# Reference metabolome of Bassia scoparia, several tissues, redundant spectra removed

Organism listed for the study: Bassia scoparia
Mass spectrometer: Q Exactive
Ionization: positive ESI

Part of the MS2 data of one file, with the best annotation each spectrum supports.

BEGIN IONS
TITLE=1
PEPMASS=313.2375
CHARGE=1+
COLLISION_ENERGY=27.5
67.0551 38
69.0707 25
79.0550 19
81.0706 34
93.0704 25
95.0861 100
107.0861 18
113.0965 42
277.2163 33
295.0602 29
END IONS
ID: Composition C18H33O4+; not identified further.
Assigned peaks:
- 277.2163 C18H29O2+ (2 H2O lost)
- 113.0965 C7H13O+
- 107.0861 C8H11+
- 95.0861 C7H11+
- 93.0704 C7H9+
- 81.0706 C6H9+
- 79.0550 C6H7+
- 69.0707 C5H9+
- 67.0551 C5H7+

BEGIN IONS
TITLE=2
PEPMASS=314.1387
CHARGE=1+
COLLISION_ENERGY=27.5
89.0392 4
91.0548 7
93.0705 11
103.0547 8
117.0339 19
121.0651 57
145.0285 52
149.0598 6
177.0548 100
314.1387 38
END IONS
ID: C18H19NO4, seen as [M+H]+. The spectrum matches feruloyltyramine, c1(OC)cc(C=CC(=O)NCCc2ccc(O)cc2)ccc1O (MSI level 2). Belongs to Benzenoids > Phenols.
Assigned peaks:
- 314.1387 precursor
- 177.0548 C10H9O3+ feruloyl acylium
- 149.0598 C9H9O2+ from *C=Cc1ccc(O)c(OC)c1
- 145.0285 C9H5O2+
- 121.0651 C8H9O+ from *CCc1ccc(O)cc1
- 117.0339 C8H5O+
- 103.0547 C8H7+
- 93.0705 C7H9+
- 91.0548 C7H7+ benzyl/tropylium
- 89.0392 C7H5+

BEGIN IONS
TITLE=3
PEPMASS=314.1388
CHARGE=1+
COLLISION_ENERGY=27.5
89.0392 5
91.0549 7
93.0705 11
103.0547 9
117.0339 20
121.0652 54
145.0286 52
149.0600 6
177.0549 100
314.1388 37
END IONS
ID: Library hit: feruloyltyramine; C18H19NO4; [M+H]+; COc1cc(C=CC(=O)NCCc2ccc(O)cc2)ccc1O.
Assigned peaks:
- 314.1388 precursor
- 177.0549 C10H9O3+ feruloyl acylium
- 149.0600 C9H9O2+ from *C=Cc1ccc(O)c(OC)c1
- 145.0286 C9H5O2+
- 121.0652 C8H9O+ from *CCc1ccc(O)cc1
- 117.0339 C8H5O+
- 103.0547 C8H7+
- 93.0705 C7H9+
- 91.0549 C7H7+ benzyl/tropylium
- 89.0392 C7H5+

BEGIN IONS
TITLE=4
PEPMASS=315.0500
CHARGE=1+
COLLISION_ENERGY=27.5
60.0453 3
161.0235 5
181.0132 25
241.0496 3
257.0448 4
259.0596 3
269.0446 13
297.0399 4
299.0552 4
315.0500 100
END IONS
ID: Ion C16H11O7+, likely [M+H]+ of C16H10O7; structure open.
Assigned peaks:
- 315.0500 precursor
- 297.0399 C16H9O6+ (H2O lost)
- 269.0446 C15H9O5+ (CH2O2 lost)
- 257.0448 C14H9O5+ (C2H2O2 lost)
- 241.0496 C14H9O4+ (C2H2O3 lost)
- 181.0132 C8H5O5+
- 161.0235 C9H5O3+

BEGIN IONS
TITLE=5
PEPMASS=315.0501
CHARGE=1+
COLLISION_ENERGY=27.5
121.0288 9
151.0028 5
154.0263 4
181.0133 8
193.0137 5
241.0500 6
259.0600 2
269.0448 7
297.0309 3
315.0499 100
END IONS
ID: Ion C16H11O7+, likely [M+H]+ of C16H10O7; structure open.
Assigned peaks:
- 315.0499 precursor
- 269.0448 C15H9O5+ (CH2O2 lost)
- 259.0600 C14H11O5+ (C2O2 lost)
- 241.0500 C14H9O4+ (C2H2O3 lost)
- 193.0137 C9H5O5+
- 181.0133 C8H5O5+
- 154.0263 C7H6O4+•
- 121.0288 C7H5O2+
Ranked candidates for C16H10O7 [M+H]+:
- Gomphrenol, O=c1c(O)c(-c2ccc(O)cc2)oc2cc3c(c(O)c12)OCO3: 20%
- O=c1c(O)c(-c2ccccc2O)oc2cc3c(c(O)c12)OCO3 (in silico): 13%
- O=c1c(O)c(-c2ccc(O)cc2)oc2c3c(cc(O)c12)OCO3: 6%
- 4,7,9-trihydroxy-6-phenyl-[1,3]dioxolo[4,5-g]chromen-8-one, O=c1c(O)c(-c2ccccc2)oc2c(O)c3c(c(O)c12)OCO3: 4%
- something else: 57%

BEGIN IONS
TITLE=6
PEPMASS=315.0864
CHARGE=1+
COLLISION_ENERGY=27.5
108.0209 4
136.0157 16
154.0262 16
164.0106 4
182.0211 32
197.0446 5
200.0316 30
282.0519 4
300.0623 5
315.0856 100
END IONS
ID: Ion C17H15O6+, likely [M+H]+ of C17H14O6; structure open.
Assigned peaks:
- 315.0856 precursor
- 282.0519 C16H10O5+•
- 200.0316 C8H8O6+•
- 197.0446 C9H9O5+
- 182.0211 C8H6O5+•
- 154.0262 C7H6O4+•
- 136.0157 C7H4O3+•
- 108.0209 C6H4O2+•
Ranked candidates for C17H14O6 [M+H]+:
- 5-hydroxy-2-(2-hydroxyphenyl)-6,7-dimethoxychromen-4-one, COc1cc2oc(-c3ccccc3O)cc(=O)c2c(O)c1OC (in silico): 5%
- pisonianone, COc1c(O)c(C)c2occ(-c3ccccc3O)c(=O)c2c1O: 5%
- something else: 90%

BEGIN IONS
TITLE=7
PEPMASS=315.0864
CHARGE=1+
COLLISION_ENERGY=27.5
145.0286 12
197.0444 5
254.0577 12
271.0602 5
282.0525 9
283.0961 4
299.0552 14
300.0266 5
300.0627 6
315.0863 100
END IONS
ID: Ion C17H15O6+, likely [M+H]+ of C17H14O6; structure open.
Assigned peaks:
- 315.0863 precursor
- 300.0627 C16H12O6+•
- 299.0552 C16H11O6+ (CH4 lost)
- 282.0525 C16H10O5+•
- 271.0602 C15H11O5+ (C2H4O lost)
- 254.0577 C15H10O4+•
- 197.0444 C9H9O5+
- 145.0286 C9H5O2+
Ranked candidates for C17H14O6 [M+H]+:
- Skullcapflavone I, COc1cc(O)c2c(=O)cc(-c3ccccc3O)oc2c1OC: 11%
- COc1cc2c(=O)cc(-c3ccccc3O)oc2c(O)c1OC (in silico): 5%
- something else: 84%

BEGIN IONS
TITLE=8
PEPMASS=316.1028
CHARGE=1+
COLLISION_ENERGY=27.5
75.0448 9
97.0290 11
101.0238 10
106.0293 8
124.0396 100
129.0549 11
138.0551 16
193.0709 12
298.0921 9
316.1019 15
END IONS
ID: Tentative composition C13H18NO8+.
Assigned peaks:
- 316.1019 precursor
- 298.0921 C13H16NO7+ (H2O lost)
- 193.0709 C7H13O6+
- 138.0551 C7H8NO2+
- 129.0549 C6H9O3+
- 124.0396 C6H6NO2+
- 106.0293 C6H4NO+
- 101.0238 C4H5O3+
- 97.0290 C5H5O2+
- 75.0448 C3H7O2+

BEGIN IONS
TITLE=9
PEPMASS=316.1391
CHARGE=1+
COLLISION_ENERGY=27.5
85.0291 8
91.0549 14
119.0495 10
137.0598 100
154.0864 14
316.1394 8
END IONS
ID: Composition C14H22NO7+; not identified further. Likely class: Organooxygen compounds.
Assigned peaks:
- 316.1394 precursor
- 154.0864 C8H12NO2+
- 137.0598 C8H9O2+
- 119.0495 C8H7O+
- 91.0549 C7H7+
- 85.0291 C4H5O2+

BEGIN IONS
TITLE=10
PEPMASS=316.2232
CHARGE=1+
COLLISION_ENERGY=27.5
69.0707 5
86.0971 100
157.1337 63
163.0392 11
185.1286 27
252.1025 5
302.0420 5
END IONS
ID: Ion C15H30N3O4+, likely [M+H]+ of C15H29N3O4; structure open.
Assigned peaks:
- 185.1286 C9H17N2O2+
- 163.0392 C9H7O3+
- 157.1337 C8H17N2O+
- 86.0971 C5H12N+
- 69.0707 C5H9+
Ranked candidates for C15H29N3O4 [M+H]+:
- Ala-Ile-Ile, CCC(C)C(NC(=O)C(NC(=O)C(C)N)C(C)CC)C(=O)O: 8%
- Ala-Ile-Leu, CCC(C)C(NC(=O)C(C)N)C(=O)NC(CC(C)C)C(=O)O: 6%
- Ala-Leu-Ile, CCC(C)C(NC(=O)C(CC(C)C)NC(=O)C(C)N)C(=O)O: 5%
- Ala-Leu-Leu, CC(C)CC(NC(=O)C(CC(C)C)NC(=O)C(C)N)C(=O)O: 3%
- something else: 78%

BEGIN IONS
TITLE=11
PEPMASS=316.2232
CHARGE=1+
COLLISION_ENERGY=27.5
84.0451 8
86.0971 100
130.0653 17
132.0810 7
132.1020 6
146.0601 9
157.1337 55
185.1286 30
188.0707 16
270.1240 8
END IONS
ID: Ion C15H30N3O4+, likely [M+H]+ of C15H29N3O4; structure open.
Assigned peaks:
- 185.1286 C9H17N2O2+
- 157.1337 C8H17N2O+
- 146.0601 C9H8NO+
- 132.1020 C6H14NO2+
- 132.0810 C9H10N+
- 130.0653 C9H8N+
- 86.0971 C5H12N+
- 84.0451 C4H6NO+
Ranked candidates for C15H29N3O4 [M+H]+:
- Leu-Ala-Leu, CC(C)CC(N)C(=O)NC(C)C(=O)NC(CC(C)C)C(=O)O: 13%
- something else: 87%

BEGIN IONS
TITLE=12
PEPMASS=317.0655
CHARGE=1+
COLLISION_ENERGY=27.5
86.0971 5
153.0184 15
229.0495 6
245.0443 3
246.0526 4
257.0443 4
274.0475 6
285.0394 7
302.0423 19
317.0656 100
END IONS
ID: [M+H]+, C16H12O7, COc1cc(-c2oc3cc(O)cc(O)c3c(=O)c2O)ccc1O, Isorhamnetin [level 2] The spectrum does not separate it from Tamarixetin (COc1ccc(-c2oc3cc(O)cc(O)c3c(=O)c2O)cc1O).
Assigned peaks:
- 317.0656 precursor
- 302.0423 C15H10O7+•
- 285.0394 C15H9O6+ (CH4O lost)
- 274.0475 C14H10O6+•
- 257.0443 C14H9O5+ (C2H4O2 lost)
- 246.0526 C13H10O5+•
- 245.0443 C13H9O5+ (C3H4O2 lost)
- 229.0495 C13H9O4+ (C3H4O3 lost)
- 153.0184 C7H5O4+

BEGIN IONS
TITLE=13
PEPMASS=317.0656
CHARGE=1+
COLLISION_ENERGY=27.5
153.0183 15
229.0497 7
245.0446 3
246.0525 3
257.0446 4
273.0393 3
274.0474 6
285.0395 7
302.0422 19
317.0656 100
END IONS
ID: C16H12O7, seen as [M+H]+. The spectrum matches Isorhamnetin, COc1cc(-c2oc3cc(O)cc(O)c3c(=O)c2O)ccc1O (MSI level 2). Ambiguous: Tamarixetin (COc1ccc(-c2oc3cc(O)cc(O)c3c(=O)c2O)cc1O) fits too.
Assigned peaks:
- 317.0656 precursor
- 302.0422 C15H10O7+•
- 285.0395 C15H9O6+ (CH4O lost)
- 274.0474 C14H10O6+•
- 273.0393 C14H9O6+ (C2H4O lost)
- 257.0446 C14H9O5+ (C2H4O2 lost)
- 246.0525 C13H10O5+•
- 245.0446 C13H9O5+ (C3H4O2 lost)
- 229.0497 C13H9O4+ (C3H4O3 lost)
- 153.0183 C7H5O4+

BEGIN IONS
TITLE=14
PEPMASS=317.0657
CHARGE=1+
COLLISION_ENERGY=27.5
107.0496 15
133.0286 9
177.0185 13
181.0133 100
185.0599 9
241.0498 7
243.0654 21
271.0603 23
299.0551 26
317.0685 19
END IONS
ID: Composition C16H13O7+; not identified further.
Assigned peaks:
- 317.0685 precursor
- 299.0551 C16H11O6+ (H2O lost)
- 271.0603 C15H11O5+ (CH2O2 lost)
- 243.0654 C14H11O4+ (C2H2O3 lost)
- 241.0498 C14H9O4+ (C2H4O3 lost)
- 185.0599 C12H9O2+
- 181.0133 C8H5O5+
- 177.0185 C9H5O4+
- 133.0286 C8H5O2+
- 107.0496 C7H7O+

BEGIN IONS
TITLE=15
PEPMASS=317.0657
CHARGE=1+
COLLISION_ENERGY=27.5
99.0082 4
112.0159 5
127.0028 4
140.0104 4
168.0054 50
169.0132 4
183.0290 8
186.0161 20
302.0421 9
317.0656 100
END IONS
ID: Composition C16H13O7+; not identified further. Likely class: Flavonoids.
Assigned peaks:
- 317.0656 precursor
- 302.0421 C15H10O7+•
- 186.0161 C7H6O6+•
- 183.0290 C8H7O5+
- 169.0132 C7H5O5+
- 168.0054 C7H4O5+•
- 127.0028 C5H3O4+
- 112.0159 C5H4O3+•
- 99.0082 C4H3O3+

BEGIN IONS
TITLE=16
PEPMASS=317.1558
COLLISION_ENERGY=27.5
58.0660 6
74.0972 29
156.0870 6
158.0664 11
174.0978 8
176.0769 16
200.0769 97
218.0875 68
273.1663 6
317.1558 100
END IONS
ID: Unknown.

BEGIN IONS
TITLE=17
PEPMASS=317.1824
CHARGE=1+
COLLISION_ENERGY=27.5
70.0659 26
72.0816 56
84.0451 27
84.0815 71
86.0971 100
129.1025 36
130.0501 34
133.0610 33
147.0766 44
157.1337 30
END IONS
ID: Ion C13H25N4O5+, likely [M+H]+ of C13H24N4O5; structure open.
Assigned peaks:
- 157.1337 C8H17N2O+
- 147.0766 C5H11N2O3+
- 133.0610 C4H9N2O3+
- 130.0501 C5H8NO3+
- 129.1025 C6H13N2O+
- 86.0971 C5H12N+
- 84.0815 C5H10N+
- 84.0451 C4H6NO+
- 72.0816 C4H10N+
- 70.0659 C4H8N+
Ranked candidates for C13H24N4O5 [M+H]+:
- Gly-Ile-Gln, CCC(C)C(NC(=O)CN)C(=O)NC(CCC(N)=O)C(=O)O: 9%
- Gly-Leu-Gln, CC(C)CC(NC(=O)CN)C(=O)NC(CCC(N)=O)C(=O)O: 5%
- Leu-Ala-Asn, CC(C)CC(N)C(=O)NC(C)C(=O)NC(CC(N)=O)C(=O)O: 4%
- something else: 82%

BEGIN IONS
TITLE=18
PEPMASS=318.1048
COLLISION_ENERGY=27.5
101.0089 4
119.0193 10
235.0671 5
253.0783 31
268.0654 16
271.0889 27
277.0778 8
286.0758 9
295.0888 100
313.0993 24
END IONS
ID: Unassigned.

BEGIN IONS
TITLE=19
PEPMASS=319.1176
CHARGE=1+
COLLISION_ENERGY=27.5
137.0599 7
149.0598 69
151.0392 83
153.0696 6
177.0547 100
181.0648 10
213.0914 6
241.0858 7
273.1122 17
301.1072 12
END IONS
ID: Ion C17H19O6+, likely [M+H]+ of C17H18O6; structure open.
Assigned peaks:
- 301.1072 C17H17O5+ (H2O lost)
- 273.1122 C16H17O4+ (CH2O2 lost)
- 241.0858 C15H13O3+ (C2H6O3 lost)
- 213.0914 C14H13O2+
- 181.0648 C13H9O+
- 177.0547 C10H9O3+
- 153.0696 C12H9+
- 151.0392 C8H7O3+
- 149.0598 C9H9O2+
- 137.0599 C8H9O2+
Ranked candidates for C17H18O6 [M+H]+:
- COc1cc(C(=O)C(CO)c2ccc(O)c(OC)c2)ccc1O: 41%
- Erone, COc1cc(C(=O)C(CO)Oc2ccccc2OC)ccc1O: 18%
- COc1ccc(C(=O)C(O)Cc2ccc(O)c(OC)c2)c(O)c1: 7%
- COc1ccc(O)c(C(=O)C(CO)c2ccc(OC)c(O)c2)c1: 4%
- something else: 30%

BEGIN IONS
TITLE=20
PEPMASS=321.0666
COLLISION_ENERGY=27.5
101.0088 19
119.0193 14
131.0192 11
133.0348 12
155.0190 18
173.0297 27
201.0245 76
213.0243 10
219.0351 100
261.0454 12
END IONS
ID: Unknown.

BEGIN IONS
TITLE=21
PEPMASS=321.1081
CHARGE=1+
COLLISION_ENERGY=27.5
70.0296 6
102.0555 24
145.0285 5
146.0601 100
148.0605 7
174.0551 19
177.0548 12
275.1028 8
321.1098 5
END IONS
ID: Ion C15H17N2O6+, likely [M+H]+ of C15H16N2O6; structure open.
Assigned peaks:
- 321.1098 precursor
- 275.1028 C14H15N2O4+ (CH2O2 lost)
- 177.0548 C10H9O3+
- 174.0551 C10H8NO2+
- 148.0605 C5H10NO4+
- 146.0601 C9H8NO+
- 145.0285 C9H5O2+
- 102.0555 C4H8NO2+
- 70.0296 C3H4NO+
Ranked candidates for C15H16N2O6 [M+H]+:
- COC(=O)CC(NC(=O)CC1C(=O)Nc2ccccc21)C(=O)O: 33%
- something else: 67%

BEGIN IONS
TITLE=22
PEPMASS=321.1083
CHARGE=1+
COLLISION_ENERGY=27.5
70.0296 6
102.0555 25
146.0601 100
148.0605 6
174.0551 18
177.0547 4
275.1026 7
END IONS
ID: Ion C15H17N2O6+, likely [M+H]+ of C15H16N2O6; structure open. Likely class: Carboxylic acids and derivatives.
Assigned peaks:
- 275.1026 C14H15N2O4+ (CH2O2 lost)
- 177.0547 C10H9O3+
- 174.0551 C10H8NO2+
- 148.0605 C5H10NO4+
- 146.0601 C9H8NO+
- 102.0555 C4H8NO2+
- 70.0296 C3H4NO+
Ranked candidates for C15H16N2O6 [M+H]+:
- COC(=O)CC(NC(=O)CC1C(=O)Nc2ccccc21)C(=O)O: 33%
- something else: 67%

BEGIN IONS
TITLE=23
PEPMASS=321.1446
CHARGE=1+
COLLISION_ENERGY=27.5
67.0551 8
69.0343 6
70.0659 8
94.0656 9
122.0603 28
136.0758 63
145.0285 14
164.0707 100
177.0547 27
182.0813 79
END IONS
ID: Composition C16H21N2O5+; not identified further.
Assigned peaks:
- 182.0813 C9H12NO3+
- 177.0547 C10H9O3+
- 164.0707 C9H10NO2+
- 145.0285 C9H5O2+
- 136.0758 C8H10NO+
- 122.0603 C7H8NO+
- 94.0656 C6H8N+
- 70.0659 C4H8N+
- 69.0343 C4H5O+
- 67.0551 C5H7+

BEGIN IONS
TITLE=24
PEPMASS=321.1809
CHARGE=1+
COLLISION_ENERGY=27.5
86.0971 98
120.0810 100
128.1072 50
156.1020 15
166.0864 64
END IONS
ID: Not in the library, but it fragments like 2-pentanamido-3-phenylpropanoic acid (CCCCC(=O)NC(Cc1ccccc1)C(=O)O) offset by +71.0371 = +C3H5NO. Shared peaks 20, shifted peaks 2. That gives C17H24N2O4 ([M+H]+). The scaffold is a hypothesis.
Assigned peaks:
- 166.0864 C9H12NO2+
- 156.1020 C8H14NO2+
- 128.1072 C7H14NO+
- 120.0810 C8H10N+
- 86.0971 C5H12N+

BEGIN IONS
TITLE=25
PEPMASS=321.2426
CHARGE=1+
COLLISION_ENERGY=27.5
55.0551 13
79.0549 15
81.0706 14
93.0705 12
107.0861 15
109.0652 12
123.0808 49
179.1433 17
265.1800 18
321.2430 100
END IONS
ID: Composition C20H33O3+; not identified further.
Assigned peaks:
- 321.2430 precursor
- 265.1800 C16H25O3+ (C4H8 lost)
- 179.1433 C12H19O+
- 123.0808 C8H11O+
- 109.0652 C7H9O+
- 107.0861 C8H11+
- 93.0705 C7H9+
- 81.0706 C6H9+
- 79.0549 C6H7+
- 55.0551 C4H7+

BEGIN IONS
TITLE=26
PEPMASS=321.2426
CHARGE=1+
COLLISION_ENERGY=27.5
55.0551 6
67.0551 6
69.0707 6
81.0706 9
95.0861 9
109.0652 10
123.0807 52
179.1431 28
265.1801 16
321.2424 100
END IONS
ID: Composition C20H33O3+; not identified further.
Assigned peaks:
- 321.2424 precursor
- 265.1801 C16H25O3+ (C4H8 lost)
- 179.1431 C12H19O+
- 123.0807 C8H11O+
- 109.0652 C7H9O+
- 95.0861 C7H11+
- 81.0706 C6H9+
- 69.0707 C5H9+
- 67.0551 C5H7+
- 55.0551 C4H7+

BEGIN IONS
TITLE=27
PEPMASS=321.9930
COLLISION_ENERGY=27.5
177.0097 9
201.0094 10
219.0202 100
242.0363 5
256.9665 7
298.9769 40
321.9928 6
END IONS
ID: Not annotated.

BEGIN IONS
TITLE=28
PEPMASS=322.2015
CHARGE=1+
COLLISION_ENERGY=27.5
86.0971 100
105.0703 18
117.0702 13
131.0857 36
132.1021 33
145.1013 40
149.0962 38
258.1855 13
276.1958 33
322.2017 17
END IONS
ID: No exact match. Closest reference: JA-L-Ile, CCC=CCC1C(=O)CCC1CC(=O)NC(C(=O)O)C(C)CC ([M+H]+ 324.2169), shifted by -2.0157 (-H2). 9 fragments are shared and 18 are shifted. Formula C18H27NO4, [M+H]+. The formula is firmer than the structure.
Assigned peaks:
- 322.2017 precursor
- 276.1958 C17H26NO2+ (CH2O2 lost)
- 258.1855 C17H24NO+ (CH2O2 + H2O lost)
- 149.0962 C10H13O+
- 145.1013 C11H13+
- 132.1021 C6H14NO2+
- 131.0857 C10H11+
- 117.0702 C9H9+
- 105.0703 C8H9+
- 86.0971 C5H12N+

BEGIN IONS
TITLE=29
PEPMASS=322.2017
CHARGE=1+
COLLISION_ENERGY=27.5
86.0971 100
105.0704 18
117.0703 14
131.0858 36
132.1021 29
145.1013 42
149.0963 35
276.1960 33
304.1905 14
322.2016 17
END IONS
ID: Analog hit: JA-L-Ile | CCC=CCC1C(=O)CCC1CC(=O)NC(C(=O)O)C(C)CC | [M+H]+ | delta -2.0157 | -H2. 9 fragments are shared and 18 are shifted. Formula C18H27NO4, [M+H]+. The link is tentative.
Assigned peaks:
- 322.2016 precursor
- 304.1905 C18H26NO3+ (H2O lost)
- 276.1960 C17H26NO2+ (CH2O2 lost)
- 149.0963 C10H13O+
- 145.1013 C11H13+
- 132.1021 C6H14NO2+
- 131.0858 C10H11+
- 117.0703 C9H9+
- 105.0704 C8H9+
- 86.0971 C5H12N+

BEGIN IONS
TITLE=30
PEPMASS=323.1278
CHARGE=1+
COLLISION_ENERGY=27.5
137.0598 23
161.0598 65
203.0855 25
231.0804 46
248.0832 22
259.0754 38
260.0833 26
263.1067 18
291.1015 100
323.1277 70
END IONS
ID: Composition C20H19O4+; not identified further.
Assigned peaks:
- 323.1277 precursor
- 291.1015 C19H15O3+ (CH4O lost)
- 263.1067 C18H15O2+ (C2H4O2 lost)
- 260.0833 C18H12O2+•
- 259.0754 C18H11O2+ (C2H8O2 lost)
- 248.0832 C17H12O2+•
- 231.0804 C17H11O+ (C3H8O3 lost)
- 203.0855 C16H11+
- 161.0598 C10H9O2+
- 137.0598 C8H9O2+
